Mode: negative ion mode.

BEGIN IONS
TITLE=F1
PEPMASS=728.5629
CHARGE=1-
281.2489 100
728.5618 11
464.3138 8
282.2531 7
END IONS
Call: Ion C41H79NO7P-, likely [M-H]- of C41H80NO7P; structure open. Class: Glycerophospholipids. Confidence 0.99.
Peak formulas, by exact mass: m/z 281.2489 C18H33O2-; m/z 464.3138 C23H47NO6P-; m/z 728.5618 C41H79NO7P- precursor

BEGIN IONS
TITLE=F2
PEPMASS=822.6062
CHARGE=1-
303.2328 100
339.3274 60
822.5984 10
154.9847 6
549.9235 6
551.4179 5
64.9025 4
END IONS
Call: Ion C47H85NO8P-, likely [M-H]- of C47H86NO8P; structure open. Confidence 0.93.
Peak formulas, by exact mass: m/z 303.2328 C20H31O2-; m/z 339.3274 C22H43O2-; m/z 822.5984 C47H85NO8P- precursor

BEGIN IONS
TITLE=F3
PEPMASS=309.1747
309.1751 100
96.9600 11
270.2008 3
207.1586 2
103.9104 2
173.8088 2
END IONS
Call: Unknown.

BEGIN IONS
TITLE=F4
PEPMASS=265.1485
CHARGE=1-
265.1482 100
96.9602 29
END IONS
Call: Ion C12H25O4S-, likely [M-H]- of C12H26O4S; structure open. Confidence 0.92.
Ranked candidates for C12H26O4S [M-H]-: Dodecyl sulfate, CCCCCCCCCCCCOS(=O)(=O)O (0.30); dodecan-5-yl hydrogen sulfate, CCCCCCCC(CCCC)OS(=O)(=O)O (0.04); dodecan-4-yl hydrogen sulfate, CCCCCCCCC(CCC)OS(=O)(=O)O (0.04); dodecan-6-yl hydrogen sulfate, CCCCCCC(CCCCC)OS(=O)(=O)O (0.03); 2-methylundecyl hydrogen sulfate, CCCCCCCCCC(C)COS(=O)(=O)O (0.03); other (0.56)
Peak formulas, by exact mass: m/z 96.9602 HO4S-; m/z 265.1482 C12H25O4S- precursor

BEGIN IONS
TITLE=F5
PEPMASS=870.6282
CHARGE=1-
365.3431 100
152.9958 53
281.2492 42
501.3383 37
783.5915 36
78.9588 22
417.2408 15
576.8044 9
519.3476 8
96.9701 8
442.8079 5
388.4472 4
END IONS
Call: Fragments are those of a phosphatidylserine. Mass fits PS 18:1_24:1, C48H90NO10P, as [M-H]-.
Peak formulas, by exact mass: m/z 78.9588 O3P-; m/z 96.9701 H2O4P-; m/z 152.9958 C3H6O5P-; m/z 281.2492 C18H33O2-; m/z 365.3431 C24H45O2-; m/z 417.2408 C21H38O6P-; m/z 519.3476 C27H52O7P-; m/z 783.5915 C45H84O8P- (C3H5NO2 lost)

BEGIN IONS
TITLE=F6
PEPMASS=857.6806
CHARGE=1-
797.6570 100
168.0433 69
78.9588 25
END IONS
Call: SM 42:2;O2, C47H93N2O6P, [M+HCOO]-; sphingomyelin by its class-specific fragments.
Peak formulas, by exact mass: m/z 78.9588 O3P-; m/z 168.0433 C4H11NO4P-; m/z 797.6570 C46H90N2O6P- (C2H4O2 lost)

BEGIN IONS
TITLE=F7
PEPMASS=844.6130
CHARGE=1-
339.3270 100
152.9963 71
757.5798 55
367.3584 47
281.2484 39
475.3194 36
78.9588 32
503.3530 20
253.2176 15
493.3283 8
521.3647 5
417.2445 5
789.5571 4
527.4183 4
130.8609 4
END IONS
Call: Lipid: PS 40:1 (C46H88NO10P, [M-H]-).
Peak formulas, by exact mass: m/z 78.9588 O3P-; m/z 152.9963 C3H6O5P-; m/z 253.2176 C16H29O2-; m/z 281.2484 C18H33O2-; m/z 339.3270 C22H43O2-; m/z 367.3584 C24H47O2-; m/z 417.2445 C28H33O3-; m/z 475.3194 C25H48O6P-; m/z 493.3283 C25H50O7P-; m/z 503.3530 C27H52O6P-

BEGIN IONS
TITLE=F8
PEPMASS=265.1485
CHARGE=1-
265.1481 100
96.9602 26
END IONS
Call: Ion C12H25O4S-, likely [M-H]- of C12H26O4S; structure open. Class: Organic sulfuric acids and derivatives. Confidence 0.96.
Ranked candidates for C12H26O4S [M-H]-: Dodecyl sulfate, CCCCCCCCCCCCOS(=O)(=O)O (0.30); dodecan-5-yl hydrogen sulfate, CCCCCCCC(CCCC)OS(=O)(=O)O (0.04); dodecan-4-yl hydrogen sulfate, CCCCCCCCC(CCC)OS(=O)(=O)O (0.03); other (0.63)
Peak formulas, by exact mass: m/z 96.9602 HO4S-; m/z 265.1481 C12H25O4S- precursor

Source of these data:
Source: Homo sapiens
Acquired on: Thermo Q Exactive Orbitrap
Study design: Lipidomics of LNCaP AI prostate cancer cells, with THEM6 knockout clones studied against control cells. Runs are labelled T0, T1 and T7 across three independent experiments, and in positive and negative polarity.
Strain: LNCaP AI
Method: negative polarity, reversed-phase C18
Extract: butanol-methanol (1:1)
Material: LNCaP AI cells
Sample: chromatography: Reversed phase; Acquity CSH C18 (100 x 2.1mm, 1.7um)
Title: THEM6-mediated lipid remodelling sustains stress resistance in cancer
